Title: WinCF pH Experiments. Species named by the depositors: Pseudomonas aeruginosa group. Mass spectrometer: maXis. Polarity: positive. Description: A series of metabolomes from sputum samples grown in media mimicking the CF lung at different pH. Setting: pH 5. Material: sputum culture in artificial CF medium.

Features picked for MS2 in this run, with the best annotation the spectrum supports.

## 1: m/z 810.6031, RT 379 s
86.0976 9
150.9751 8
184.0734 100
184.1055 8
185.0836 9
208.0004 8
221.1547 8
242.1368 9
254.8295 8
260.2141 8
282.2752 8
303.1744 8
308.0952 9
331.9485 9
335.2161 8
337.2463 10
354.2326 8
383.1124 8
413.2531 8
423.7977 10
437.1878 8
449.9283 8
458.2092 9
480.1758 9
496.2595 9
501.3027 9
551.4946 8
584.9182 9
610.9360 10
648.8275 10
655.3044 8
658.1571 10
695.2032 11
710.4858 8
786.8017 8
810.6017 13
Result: [M+H]+ of PC 38:4, C46H84NO8P (rule-based lipid annotation).
Annotated peaks: m/z 208.0004 C5H7NO6P+; m/z 221.1547 C14H21O2+; m/z 242.1368 C12H20NO4+; m/z 303.1744 C22H23O+; m/z 810.6017 C46H85NO8P+ precursor

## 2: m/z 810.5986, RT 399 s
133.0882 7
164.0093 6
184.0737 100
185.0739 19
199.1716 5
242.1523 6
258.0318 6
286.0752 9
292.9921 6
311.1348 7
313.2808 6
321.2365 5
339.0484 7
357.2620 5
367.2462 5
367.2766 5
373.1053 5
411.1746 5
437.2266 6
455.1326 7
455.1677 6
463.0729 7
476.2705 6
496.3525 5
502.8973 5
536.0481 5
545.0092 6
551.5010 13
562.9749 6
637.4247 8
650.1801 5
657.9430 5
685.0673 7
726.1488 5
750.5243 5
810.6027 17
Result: phosphatidylcholine; PC 38:4; C46H84NO8P; [M+H]+.
Annotated peaks: m/z 357.2620 C20H37O5+; m/z 367.2462 C21H35O5+; m/z 496.3525 C28H51NO4P+; m/z 551.5010 C35H67O4+; m/z 637.4247 C36H62O7P+ loss of C10H23NO; m/z 810.6027 C46H85NO8P+ precursor

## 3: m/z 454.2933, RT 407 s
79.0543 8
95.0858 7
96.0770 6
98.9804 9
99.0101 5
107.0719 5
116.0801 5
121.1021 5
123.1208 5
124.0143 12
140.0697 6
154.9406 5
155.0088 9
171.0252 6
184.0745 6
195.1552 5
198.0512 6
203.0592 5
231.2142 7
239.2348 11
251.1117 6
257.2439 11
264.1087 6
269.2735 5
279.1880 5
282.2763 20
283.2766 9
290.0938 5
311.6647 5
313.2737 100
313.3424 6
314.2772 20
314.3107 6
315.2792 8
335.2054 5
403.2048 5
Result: Composition C21H45NO7P+; not identified further. Likely class: Glycerophospholipids.
Annotated peaks: m/z 79.0543 C6H7+; m/z 95.0858 C7H11+; m/z 121.1021 C9H13+; m/z 124.0143 C6H4O3+•; m/z 140.0697 C7H10NO2+; m/z 198.0512 C5H13NO5P+; m/z 313.2737 C19H37O3+ loss of C2H8NO4P

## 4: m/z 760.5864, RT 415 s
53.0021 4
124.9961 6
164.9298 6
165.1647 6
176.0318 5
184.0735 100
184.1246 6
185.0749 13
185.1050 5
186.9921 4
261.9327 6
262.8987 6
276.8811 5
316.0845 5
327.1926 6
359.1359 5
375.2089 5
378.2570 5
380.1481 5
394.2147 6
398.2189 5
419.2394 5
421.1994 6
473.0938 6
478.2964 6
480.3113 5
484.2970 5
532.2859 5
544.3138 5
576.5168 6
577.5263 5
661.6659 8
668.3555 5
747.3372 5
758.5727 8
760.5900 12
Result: [M+H]+ of PC 34:1, C42H82NO8P (rule-based lipid annotation).
Annotated peaks: m/z 53.0021 C3HO+; m/z 176.0318 C2H11NO6P+; m/z 327.1926 C14H32O6P+; m/z 421.1994 C19H34O8P+; m/z 760.5900 C42H83NO8P+ precursor

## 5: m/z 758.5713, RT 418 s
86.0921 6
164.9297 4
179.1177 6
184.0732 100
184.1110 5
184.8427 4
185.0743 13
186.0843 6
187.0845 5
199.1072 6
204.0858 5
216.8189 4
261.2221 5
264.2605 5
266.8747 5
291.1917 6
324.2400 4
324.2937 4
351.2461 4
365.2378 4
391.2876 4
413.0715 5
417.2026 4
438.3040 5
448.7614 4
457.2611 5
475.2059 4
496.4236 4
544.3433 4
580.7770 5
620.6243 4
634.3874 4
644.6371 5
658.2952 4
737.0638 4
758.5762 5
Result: PC 34:2, C42H80NO8P, [M+H]+; phosphatidylcholine by its class-specific fragments.
Annotated peaks: m/z 184.1110 C13H14N+; m/z 204.0858 C8H14NO5+; m/z 261.2221 C18H29O+; m/z 417.2026 C20H34O7P+; m/z 758.5762 C42H81NO8P+ precursor

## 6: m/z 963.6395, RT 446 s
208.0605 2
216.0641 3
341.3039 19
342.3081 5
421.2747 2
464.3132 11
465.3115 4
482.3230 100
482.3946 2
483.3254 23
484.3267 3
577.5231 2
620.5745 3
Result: Composition C46H97N2O14P2+; not identified further. Likely class: Glycerophospholipids.
Annotated peaks: m/z 341.3039 C21H41O3+

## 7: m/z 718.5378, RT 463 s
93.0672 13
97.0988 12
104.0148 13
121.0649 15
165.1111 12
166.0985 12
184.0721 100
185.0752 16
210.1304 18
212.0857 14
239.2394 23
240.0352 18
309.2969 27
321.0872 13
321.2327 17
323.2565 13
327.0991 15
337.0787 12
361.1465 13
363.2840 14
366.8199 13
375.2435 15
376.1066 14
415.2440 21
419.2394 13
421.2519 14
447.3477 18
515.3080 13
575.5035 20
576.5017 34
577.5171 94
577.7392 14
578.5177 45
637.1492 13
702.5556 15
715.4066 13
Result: Composition C39H77NO8P+; not identified further. Likely class: Glycerophospholipids.
Annotated peaks: m/z 121.0649 C8H9O+; m/z 165.1111 C7H17O4+; m/z 323.2565 C20H35O3+; m/z 415.2440 C18H40O8P+; m/z 575.5035 C37H67O4+ loss of C2H10NO4P; m/z 577.5171 C37H69O4+ loss of C2H8NO4P

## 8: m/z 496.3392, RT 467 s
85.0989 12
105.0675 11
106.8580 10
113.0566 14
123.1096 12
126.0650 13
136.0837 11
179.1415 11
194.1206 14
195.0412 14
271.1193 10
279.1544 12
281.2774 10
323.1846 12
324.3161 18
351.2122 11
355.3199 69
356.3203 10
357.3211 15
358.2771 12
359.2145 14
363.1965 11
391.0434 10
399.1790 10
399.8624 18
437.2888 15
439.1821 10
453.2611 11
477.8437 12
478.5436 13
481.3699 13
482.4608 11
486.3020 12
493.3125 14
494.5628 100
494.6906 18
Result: Level 3: LPE 19:0 | C24H50NO7P | [M+H]+.
Annotated peaks: m/z 195.0412 C6H12O5P+; m/z 355.3199 C22H43O3+ loss of C2H8NO4P
